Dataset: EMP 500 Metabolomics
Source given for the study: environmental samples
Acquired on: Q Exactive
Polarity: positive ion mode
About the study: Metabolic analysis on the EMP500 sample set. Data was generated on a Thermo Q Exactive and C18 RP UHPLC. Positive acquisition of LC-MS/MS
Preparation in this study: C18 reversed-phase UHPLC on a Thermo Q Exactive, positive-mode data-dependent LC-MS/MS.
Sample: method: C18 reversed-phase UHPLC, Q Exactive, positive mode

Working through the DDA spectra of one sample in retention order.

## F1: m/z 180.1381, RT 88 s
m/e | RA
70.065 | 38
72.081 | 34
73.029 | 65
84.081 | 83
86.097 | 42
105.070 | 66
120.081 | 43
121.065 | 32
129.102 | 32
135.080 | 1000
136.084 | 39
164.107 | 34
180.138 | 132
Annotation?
Ion formula C11H18NO+; adduct and structure open.
Peak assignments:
  84.081 C5H10N+
  86.097 C5H12N+
  105.070 C8H9+
  120.081 C8H10N+
  135.080 C9H11O+
  180.138 C11H18NO+ (precursor)

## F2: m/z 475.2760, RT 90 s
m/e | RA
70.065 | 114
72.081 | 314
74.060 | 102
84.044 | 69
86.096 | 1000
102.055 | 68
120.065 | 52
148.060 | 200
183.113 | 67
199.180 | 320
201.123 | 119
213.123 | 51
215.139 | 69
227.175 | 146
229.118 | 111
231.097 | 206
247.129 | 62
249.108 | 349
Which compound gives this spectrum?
C21H39N4O8+; most likely C21H38N4O8 as [M+H]+. No structure assigned.
Structure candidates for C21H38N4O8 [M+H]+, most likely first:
  CCC(C)C(N)C(=O)NC(CC(C)C)C(=O)NC(C(=O)NC(CCC(=O)O)C(=O)O)C(C)O 14%
  CCC(C)C(N)C(=O)NC(C(=O)NC(C(=O)NC(CCC(=O)O)C(=O)O)C(C)O)C(C)CC (in silico) 8%
  CCC(C)C(NC(=O)C(N)CC(C)C)C(=O)NC(C(=O)NC(CCC(=O)O)C(=O)O)C(C)O (in silico) 3%
  other 75%
Peak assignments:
  70.065 C4H8N+
  72.081 C4H10N+
  74.060 C3H8NO+
  84.044 C4H6NO+
  86.096 C5H12N+
  102.055 C4H8NO2+
  120.065 C4H10NO3+
  148.060 C5H10NO4+
  183.113 C9H15N2O2+
  199.180 C11H23N2O+
  201.123 C9H17N2O3+
  213.123 C10H17N2O3+
  215.139 C10H19N2O3+
  227.175 C12H23N2O2+
  229.118 C10H17N2O4+
  231.097 C9H15N2O5+
  247.129 C10H19N2O5+
  249.108 C9H17N2O6+

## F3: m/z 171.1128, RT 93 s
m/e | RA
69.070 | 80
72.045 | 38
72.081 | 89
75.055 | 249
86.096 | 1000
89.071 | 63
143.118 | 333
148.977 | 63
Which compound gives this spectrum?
Ion formula C8H15N2O2+; adduct and structure open. Possibly formed in the source.
Peak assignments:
  69.070 C5H9+
  72.081 C4H10N+
  75.055 C2H7N2O+
  86.096 C5H12N+
  89.071 C3H9N2O+
  143.118 C7H15N2O+

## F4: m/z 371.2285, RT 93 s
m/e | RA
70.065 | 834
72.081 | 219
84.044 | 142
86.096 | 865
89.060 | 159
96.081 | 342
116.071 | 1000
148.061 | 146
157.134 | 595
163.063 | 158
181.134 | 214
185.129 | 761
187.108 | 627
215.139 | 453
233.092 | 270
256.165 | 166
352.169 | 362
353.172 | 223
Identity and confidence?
C17H31N4O5+; most likely C17H30N4O5 as [M+H]+. No structure assigned.
Structure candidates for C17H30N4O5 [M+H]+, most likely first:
  Ala-Leu-Ala-Pro, CC(C)CC(NC(=O)C(C)N)C(=O)NC(C)C(=O)N1CCCC1C(=O)O 15%
  other 85%
Peak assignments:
  70.065 C4H8N+
  72.081 C4H10N+
  84.044 C4H6NO+
  86.096 C5H12N+
  96.081 C6H10N+
  116.071 C5H10NO2+
  148.061 C5H10NO4+
  157.134 C8H17N2O+
  163.063 C9H9NO2+•
  181.134 C10H17N2O+
  185.129 C9H17N2O2+
  187.108 C8H15N2O3+
  215.139 C10H19N2O3+
  256.165 C12H22N3O3+

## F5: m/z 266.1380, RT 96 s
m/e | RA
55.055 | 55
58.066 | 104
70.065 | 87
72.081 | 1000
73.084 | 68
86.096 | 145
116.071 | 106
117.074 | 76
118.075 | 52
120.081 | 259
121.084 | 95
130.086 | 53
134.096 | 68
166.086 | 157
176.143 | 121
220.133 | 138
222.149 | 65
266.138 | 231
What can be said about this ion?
Ion formula C14H20NO4+; adduct and structure open. Likely class: Carboxylic acids and derivatives.
Peak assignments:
  55.055 C4H7+
  58.066 C3H8N+
  70.065 C4H8N+
  72.081 C4H10N+
  86.096 C5H12N+
  116.071 C5H10NO2+
  120.081 C8H10N+
  130.086 C6H12NO2+
  134.096 C9H12N+
  166.086 C9H12NO2+
  176.143 C12H18N+
  220.133 C13H18NO2+
  222.149 C13H20NO2+
  266.138 C14H20NO4+ (precursor)

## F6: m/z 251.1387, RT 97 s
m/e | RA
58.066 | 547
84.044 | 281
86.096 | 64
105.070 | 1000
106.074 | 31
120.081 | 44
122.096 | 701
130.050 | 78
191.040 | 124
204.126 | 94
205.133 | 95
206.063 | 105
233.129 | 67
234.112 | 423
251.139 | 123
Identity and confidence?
C13H19N2O3+; most likely C13H18N2O3 as [M+H]+. No structure assigned. Likely class: Carboxylic acids and derivatives.
Structure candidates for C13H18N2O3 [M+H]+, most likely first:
  2-amino-5-oxo-5-(2-phenylethylamino)pentanoic acid, NC(CCC(=O)NCCc1ccccc1)C(=O)O (in silico) 23%
  other 77%
Peak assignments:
  58.066 C3H8N+
  84.044 C4H6NO+
  86.096 C5H12N+
  105.070 C8H9+
  120.081 C8H10N+
  122.096 C8H12N+
  130.050 C5H8NO3+
  205.133 C12H17N2O+
  233.129 C13H17N2O2+
  234.112 C13H16NO3+
  251.139 C13H19N2O3+ (precursor)

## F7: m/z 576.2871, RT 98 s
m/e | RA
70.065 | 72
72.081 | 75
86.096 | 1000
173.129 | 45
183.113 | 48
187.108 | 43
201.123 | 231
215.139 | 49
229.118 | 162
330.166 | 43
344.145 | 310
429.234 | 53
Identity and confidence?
C24H42N5O11+; most likely C24H41N5O11 as [M+H]+. No structure assigned.
Peak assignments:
  70.065 C4H8N+
  72.081 C4H10N+
  86.096 C5H12N+
  173.129 C8H17N2O2+
  183.113 C9H15N2O2+
  187.108 C8H15N2O3+
  201.123 C9H17N2O3+
  215.139 C10H19N2O3+
  229.118 C10H17N2O4+
  330.166 C14H24N3O6+
  344.145 C14H22N3O7+

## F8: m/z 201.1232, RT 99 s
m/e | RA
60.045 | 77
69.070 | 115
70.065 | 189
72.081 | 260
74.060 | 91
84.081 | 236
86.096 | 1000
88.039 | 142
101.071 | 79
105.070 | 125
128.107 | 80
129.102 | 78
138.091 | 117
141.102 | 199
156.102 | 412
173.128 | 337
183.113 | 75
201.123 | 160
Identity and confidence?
Ion formula C9H17N2O3+; adduct and structure open. May be an in-source fragment of F7.
Peak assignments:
  60.045 C2H6NO+
  69.070 C5H9+
  70.065 C4H8N+
  72.081 C4H10N+
  74.060 C3H8NO+
  84.081 C5H10N+
  86.096 C5H12N+
  88.039 C3H6NO2+
  101.071 C4H9N2O+
  105.070 C8H9+
  128.107 C7H14NO+
  129.102 C6H13N2O+
  138.091 C8H12NO+
  141.102 C7H13N2O+
  156.102 C8H14NO2+
  173.128 C8H17N2O2+
  183.113 C9H15N2O2+
  201.123 C9H17N2O3+ (precursor)

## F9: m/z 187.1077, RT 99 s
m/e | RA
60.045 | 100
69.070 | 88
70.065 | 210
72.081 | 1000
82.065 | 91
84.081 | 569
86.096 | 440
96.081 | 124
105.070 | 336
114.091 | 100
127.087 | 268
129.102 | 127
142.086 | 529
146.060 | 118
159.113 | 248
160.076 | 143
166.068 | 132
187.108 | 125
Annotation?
Ion formula probably C8H15N2O3+.
Peak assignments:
  60.045 C2H6NO+
  69.070 C5H9+
  70.065 C4H8N+
  72.081 C4H10N+
  82.065 C5H8N+
  84.081 C5H10N+
  86.096 C5H12N+
  96.081 C6H10N+
  114.091 C6H12NO+
  127.087 C6H11N2O+
  129.102 C6H13N2O+
  142.086 C7H12NO2+
  159.113 C7H15N2O2+
  187.108 C8H15N2O3+ (precursor)

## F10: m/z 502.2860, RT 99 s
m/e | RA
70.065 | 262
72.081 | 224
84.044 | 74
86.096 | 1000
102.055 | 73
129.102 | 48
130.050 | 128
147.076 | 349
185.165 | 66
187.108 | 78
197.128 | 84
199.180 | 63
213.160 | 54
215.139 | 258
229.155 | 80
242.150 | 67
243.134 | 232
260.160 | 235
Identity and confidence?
C22H40N5O8+; most likely C22H39N5O8 as [M+H]+. No structure assigned.
Peak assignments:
  70.065 C4H8N+
  72.081 C4H10N+
  84.044 C4H6NO+
  86.096 C5H12N+
  102.055 C4H8NO2+
  129.102 C6H13N2O+
  130.050 C5H8NO3+
  147.076 C5H11N2O3+
  185.165 C10H21N2O+
  187.108 C8H15N2O3+
  197.128 C10H17N2O2+
  199.180 C11H23N2O+
  213.160 C11H21N2O2+
  215.139 C10H19N2O3+
  229.155 C11H21N2O3+
  242.150 C11H20N3O3+
  243.134 C11H19N2O4+
  260.160 C11H22N3O4+

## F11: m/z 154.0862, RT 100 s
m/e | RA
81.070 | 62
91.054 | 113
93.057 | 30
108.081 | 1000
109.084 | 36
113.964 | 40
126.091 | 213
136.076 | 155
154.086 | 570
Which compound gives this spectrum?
Ion formula C8H12NO2+; adduct and structure open.
Peak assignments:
  81.070 C6H9+
  91.054 C7H7+
  108.081 C7H10N+
  126.091 C7H12NO+
  136.076 C8H10NO+
  154.086 C8H12NO2+ (precursor)

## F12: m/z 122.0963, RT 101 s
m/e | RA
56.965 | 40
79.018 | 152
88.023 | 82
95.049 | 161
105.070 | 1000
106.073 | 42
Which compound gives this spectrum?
Ion formula C8H12N+; adduct and structure open.
Peak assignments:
  105.070 C8H9+

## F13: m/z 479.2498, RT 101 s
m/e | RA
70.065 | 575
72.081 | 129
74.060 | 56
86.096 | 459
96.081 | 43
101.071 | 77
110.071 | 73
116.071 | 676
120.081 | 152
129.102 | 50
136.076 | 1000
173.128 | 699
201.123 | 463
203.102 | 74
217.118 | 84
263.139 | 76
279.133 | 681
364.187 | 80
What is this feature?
C23H35N4O7+; most likely C23H34N4O7 as [M+H]+. No structure assigned.
Peak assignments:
  70.065 C4H8N+
  72.081 C4H10N+
  74.060 C3H8NO+
  86.096 C5H12N+
  96.081 C6H10N+
  101.071 C4H9N2O+
  110.071 C5H8N3+
  116.071 C5H10NO2+
  120.081 C8H10N+
  129.102 C6H13N2O+
  136.076 C8H10NO+
  173.128 C8H17N2O2+
  201.123 C9H17N2O3+
  203.102 C8H15N2O4+
  217.118 C9H17N2O4+
  263.139 C14H19N2O3+
  279.133 C14H19N2O4+
  364.187 C18H26N3O5+

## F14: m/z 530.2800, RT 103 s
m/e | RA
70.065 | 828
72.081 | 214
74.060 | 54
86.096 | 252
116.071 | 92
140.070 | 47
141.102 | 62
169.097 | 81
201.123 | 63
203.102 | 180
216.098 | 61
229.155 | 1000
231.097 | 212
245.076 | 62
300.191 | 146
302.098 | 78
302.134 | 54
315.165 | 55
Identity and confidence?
C23H40N5O9+; most likely C23H39N5O9 as [M+H]+. No structure assigned. Likely class: Polypeptides.
Peak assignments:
  70.065 C4H8N+
  72.081 C4H10N+
  74.060 C3H8NO+
  86.096 C5H12N+
  116.071 C5H10NO2+
  140.070 C7H10NO2+
  141.102 C7H13N2O+
  169.097 C8H13N2O2+
  201.123 C9H17N2O3+
  203.102 C8H15N2O4+
  216.098 C8H14N3O4+
  229.155 C11H21N2O3+
  231.097 C9H15N2O5+
  245.076 C9H13N2O6+
  300.191 C14H26N3O4+
  302.098 C11H16N3O7+
  302.134 C12H20N3O6+

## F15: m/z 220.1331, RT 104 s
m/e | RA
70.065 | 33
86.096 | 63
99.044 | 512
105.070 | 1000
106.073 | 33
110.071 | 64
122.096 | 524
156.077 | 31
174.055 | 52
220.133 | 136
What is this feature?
C13H18NO2+; most likely C13H17NO2 as [M+H]+. No structure assigned.
Peak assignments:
  86.096 C5H12N+
  99.044 C5H7O2+
  105.070 C8H9+
  122.096 C8H12N+
  220.133 C13H18NO2+ (precursor)

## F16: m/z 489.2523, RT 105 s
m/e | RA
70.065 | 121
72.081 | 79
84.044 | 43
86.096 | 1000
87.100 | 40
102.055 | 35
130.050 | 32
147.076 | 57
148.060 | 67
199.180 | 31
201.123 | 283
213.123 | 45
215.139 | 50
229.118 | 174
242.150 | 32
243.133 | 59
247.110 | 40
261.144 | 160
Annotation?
Ion formula C21H37N4O9+; adduct and structure open. Likely class: Polypeptides.
Peak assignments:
  70.065 C4H8N+
  72.081 C4H10N+
  84.044 C4H6NO+
  86.096 C5H12N+
  147.076 C5H11N2O3+
  148.060 C5H10NO4+
  201.123 C9H17N2O3+
  213.123 C10H17N2O3+
  215.139 C10H19N2O3+
  229.118 C10H17N2O4+
  243.133 C11H19N2O4+
  261.144 C11H21N2O5+

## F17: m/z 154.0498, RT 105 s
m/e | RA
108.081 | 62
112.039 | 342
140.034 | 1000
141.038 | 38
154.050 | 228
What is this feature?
C7H8NO3+; most likely C7H7NO3 as [M+H]+. No structure assigned.
Peak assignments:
  112.039 C5H6NO2+
  140.034 C6H6NO3+
  154.050 C7H8NO3+ (precursor)

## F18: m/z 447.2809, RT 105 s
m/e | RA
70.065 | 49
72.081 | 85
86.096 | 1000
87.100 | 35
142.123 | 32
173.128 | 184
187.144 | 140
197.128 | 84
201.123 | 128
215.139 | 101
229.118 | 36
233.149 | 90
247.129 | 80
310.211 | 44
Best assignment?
C20H39N4O7+; most likely C20H38N4O7 as [M+H]+. No structure assigned.
Peak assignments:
  70.065 C4H8N+
  72.081 C4H10N+
  86.096 C5H12N+
  173.128 C8H17N2O2+
  187.144 C9H19N2O2+
  197.128 C10H17N2O2+
  201.123 C9H17N2O3+
  215.139 C10H19N2O3+
  233.149 C10H21N2O4+
  247.129 C10H19N2O5+
  310.211 C16H28N3O3+

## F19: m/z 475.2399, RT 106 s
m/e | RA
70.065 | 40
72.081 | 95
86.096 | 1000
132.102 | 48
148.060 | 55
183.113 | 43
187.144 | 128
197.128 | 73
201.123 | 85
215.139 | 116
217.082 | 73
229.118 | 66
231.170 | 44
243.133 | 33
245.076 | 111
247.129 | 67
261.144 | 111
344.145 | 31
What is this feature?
C20H35N4O9+; most likely C20H34N4O9 as [M+H]+. No structure assigned. Likely class: Polypeptides.
Peak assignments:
  72.081 C4H10N+
  86.096 C5H12N+
  132.102 C6H14NO2+
  148.060 C5H10NO4+
  183.113 C9H15N2O2+
  187.144 C9H19N2O2+
  197.128 C10H17N2O2+
  201.123 C9H17N2O3+
  215.139 C10H19N2O3+
  217.082 C8H13N2O5+
  229.118 C10H17N2O4+
  231.170 C11H23N2O3+
  245.076 C9H13N2O6+
  247.129 C10H19N2O5+
  261.144 C11H21N2O5+

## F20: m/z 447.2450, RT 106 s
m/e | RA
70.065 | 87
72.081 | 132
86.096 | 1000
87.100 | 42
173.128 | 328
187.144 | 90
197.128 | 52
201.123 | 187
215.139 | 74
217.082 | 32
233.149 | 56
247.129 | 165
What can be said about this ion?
C19H35N4O8+; most likely C19H34N4O8 as [M+H]+. No structure assigned.
Peak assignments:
  70.065 C4H8N+
  72.081 C4H10N+
  86.096 C5H12N+
  173.128 C8H17N2O2+
  187.144 C9H19N2O2+
  197.128 C10H17N2O2+
  201.123 C9H17N2O3+
  215.139 C10H19N2O3+
  233.149 C10H21N2O4+
  247.129 C10H19N2O5+

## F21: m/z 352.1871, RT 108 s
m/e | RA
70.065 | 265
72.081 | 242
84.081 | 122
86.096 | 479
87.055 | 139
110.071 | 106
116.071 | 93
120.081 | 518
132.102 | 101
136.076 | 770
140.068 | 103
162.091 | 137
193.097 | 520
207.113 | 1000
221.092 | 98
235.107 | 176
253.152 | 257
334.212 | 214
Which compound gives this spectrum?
C17H26N3O5+; most likely C17H25N3O5 as [M+H]+. No structure assigned.
Peak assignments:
  70.065 C4H8N+
  72.081 C4H10N+
  84.081 C5H10N+
  86.096 C5H12N+
  87.055 C3H7N2O+
  110.071 C5H8N3+
  116.071 C5H10NO2+
  120.081 C8H10N+
  132.102 C6H14NO2+
  136.076 C8H10NO+
  162.091 C10H12NO+
  193.097 C10H13N2O2+
  207.113 C11H15N2O2+
  221.092 C11H13N2O3+
  235.107 C12H15N2O3+

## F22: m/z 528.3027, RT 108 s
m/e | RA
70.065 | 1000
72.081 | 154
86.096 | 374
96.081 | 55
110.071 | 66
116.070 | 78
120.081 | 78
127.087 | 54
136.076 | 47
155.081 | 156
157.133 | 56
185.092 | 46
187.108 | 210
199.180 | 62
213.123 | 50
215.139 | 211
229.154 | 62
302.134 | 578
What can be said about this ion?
C24H42N5O8+; most likely C24H41N5O8 as [M+H]+. No structure assigned.
Peak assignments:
  70.065 C4H8N+
  72.081 C4H10N+
  86.096 C5H12N+
  96.081 C6H10N+
  110.071 C5H8N3+
  116.070 C5H10NO2+
  120.081 C8H10N+
  127.087 C6H11N2O+
  136.076 C8H10NO+
  155.081 C7H11N2O2+
  157.133 C8H17N2O+
  185.092 C8H13N2O3+
  187.108 C8H15N2O3+
  199.180 C11H23N2O+
  213.123 C10H17N2O3+
  215.139 C10H19N2O3+
  229.154 C11H21N2O3+
  302.134 C12H20N3O6+

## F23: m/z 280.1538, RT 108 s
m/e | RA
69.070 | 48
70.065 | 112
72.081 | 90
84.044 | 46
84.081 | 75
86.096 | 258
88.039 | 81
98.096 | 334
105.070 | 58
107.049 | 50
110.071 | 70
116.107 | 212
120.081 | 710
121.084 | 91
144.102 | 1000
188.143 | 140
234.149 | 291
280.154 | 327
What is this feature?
Ion formula C15H22NO4+; adduct and structure open.
Peak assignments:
  69.070 C5H9+
  70.065 C4H8N+
  72.081 C4H10N+
  84.044 C4H6NO+
  84.081 C5H10N+
  86.096 C5H12N+
  88.039 C3H6NO2+
  98.096 C6H12N+
  105.070 C8H9+
  107.049 C7H7O+
  116.107 C6H14NO+
  120.081 C8H10N+
  144.102 C7H14NO2+
  188.143 C13H18N+
  234.149 C14H20NO2+
  280.154 C15H22NO4+ (precursor)

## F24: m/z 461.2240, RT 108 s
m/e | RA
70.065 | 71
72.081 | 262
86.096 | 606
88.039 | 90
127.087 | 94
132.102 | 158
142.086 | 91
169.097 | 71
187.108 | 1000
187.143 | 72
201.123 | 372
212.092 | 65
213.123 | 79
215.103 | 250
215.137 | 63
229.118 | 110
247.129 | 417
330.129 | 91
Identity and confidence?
C19H33N4O9+; most likely C19H32N4O9 as [M+H]+. No structure assigned.
Peak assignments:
  70.065 C4H8N+
  72.081 C4H10N+
  86.096 C5H12N+
  88.039 C3H6NO2+
  127.087 C6H11N2O+
  132.102 C6H14NO2+
  142.086 C7H12NO2+
  169.097 C8H13N2O2+
  187.108 C8H15N2O3+
  201.123 C9H17N2O3+
  212.092 C10H14NO4+
  213.123 C10H17N2O3+
  215.103 C9H15N2O4+
  229.118 C10H17N2O4+
  247.129 C10H19N2O5+
  330.129 C13H20N3O7+

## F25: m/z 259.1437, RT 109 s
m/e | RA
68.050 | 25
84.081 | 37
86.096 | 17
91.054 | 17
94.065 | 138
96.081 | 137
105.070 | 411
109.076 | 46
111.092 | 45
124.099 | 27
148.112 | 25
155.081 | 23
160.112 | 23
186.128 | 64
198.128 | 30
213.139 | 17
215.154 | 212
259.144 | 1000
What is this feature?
Ion formula C15H19N2O2+; adduct and structure open.
Peak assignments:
  68.050 C4H6N+
  84.081 C5H10N+
  86.096 C5H12N+
  91.054 C7H7+
  94.065 C6H8N+
  96.081 C6H10N+
  105.070 C8H9+
  109.076 C6H9N2+
  111.092 C6H11N2+
  148.112 C10H14N+
  155.081 C7H11N2O2+
  160.112 C11H14N+
  186.128 C13H16N+
  198.128 C14H16N+
  213.139 C14H17N2+
  215.154 C14H19N2+
  259.144 C15H19N2O2+ (precursor)

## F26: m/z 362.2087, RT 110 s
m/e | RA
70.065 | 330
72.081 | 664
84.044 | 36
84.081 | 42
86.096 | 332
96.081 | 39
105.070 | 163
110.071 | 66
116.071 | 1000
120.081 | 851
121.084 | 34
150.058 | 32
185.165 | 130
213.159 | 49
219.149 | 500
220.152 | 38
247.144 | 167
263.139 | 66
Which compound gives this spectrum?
C19H28N3O4+; most likely C19H27N3O4 as [M+H]+. No structure assigned. Likely class: Carboxylic acids and derivatives.
Structure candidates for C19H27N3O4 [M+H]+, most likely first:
  NCCCCC(=O)NC(Cc1ccccc1)C(=O)N1CCCC1C(=O)O (in silico) 17%
  Val-Phe-Pro, CC(C)C(N)C(=O)NC(Cc1ccccc1)C(=O)N1CCCC1C(=O)O 4%
  other 79%
Peak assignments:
  70.065 C4H8N+
  72.081 C4H10N+
  84.081 C5H10N+
  86.096 C5H12N+
  105.070 C8H9+
  110.071 C5H8N3+
  116.071 C5H10NO2+
  120.081 C8H10N+
  185.165 C10H21N2O+
  213.159 C11H21N2O2+
  219.149 C13H19N2O+
  247.144 C14H19N2O2+
  263.139 C14H19N2O3+

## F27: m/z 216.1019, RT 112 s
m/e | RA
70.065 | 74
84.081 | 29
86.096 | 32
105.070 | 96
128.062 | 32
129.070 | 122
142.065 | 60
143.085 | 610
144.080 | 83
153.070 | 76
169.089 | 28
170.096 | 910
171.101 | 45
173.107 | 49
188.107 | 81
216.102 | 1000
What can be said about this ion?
C13H14NO2+; most likely C13H13NO2 as [M+H]+. No structure assigned.
Peak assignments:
  70.065 C4H8N+
  105.070 C8H9+
  129.070 C10H9+
  142.065 C10H8N+
  143.085 C11H11+
  144.080 C10H10N+
  153.070 C12H9+
  170.096 C12H12N+
  188.107 C12H14NO+
  216.102 C13H14NO2+ (precursor)

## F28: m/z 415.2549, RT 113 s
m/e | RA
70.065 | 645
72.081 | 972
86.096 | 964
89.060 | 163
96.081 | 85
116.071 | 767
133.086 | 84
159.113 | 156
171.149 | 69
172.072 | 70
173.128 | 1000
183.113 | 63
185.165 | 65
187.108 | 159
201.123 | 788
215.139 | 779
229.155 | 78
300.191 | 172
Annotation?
C19H35N4O6+; most likely C19H34N4O6 as [M+H]+. No structure assigned.
Peak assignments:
  70.065 C4H8N+
  72.081 C4H10N+
  86.096 C5H12N+
  89.060 C4H9O2+
  96.081 C6H10N+
  116.071 C5H10NO2+
  133.086 C6H13O3+
  159.113 C7H15N2O2+
  171.149 C9H19N2O+
  172.072 C6H10N3O3+
  173.128 C8H17N2O2+
  183.113 C9H15N2O2+
  185.165 C10H21N2O+
  187.108 C8H15N2O3+
  201.123 C9H17N2O3+
  215.139 C10H19N2O3+
  229.155 C11H21N2O3+
  300.191 C14H26N3O4+

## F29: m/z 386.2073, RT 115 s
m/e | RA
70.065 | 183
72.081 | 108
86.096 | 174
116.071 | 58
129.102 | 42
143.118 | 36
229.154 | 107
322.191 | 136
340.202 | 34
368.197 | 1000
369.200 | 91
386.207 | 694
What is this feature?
C21H28N3O4+; most likely C21H27N3O4 as [M+H]+. No structure assigned.
Peak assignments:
  70.065 C4H8N+
  72.081 C4H10N+
  86.096 C5H12N+
  116.071 C5H10NO2+
  129.102 C6H13N2O+
  229.154 C11H21N2O3+
  322.191 C20H24N3O+
  368.197 C21H26N3O3+
  386.207 C21H28N3O4+ (precursor)
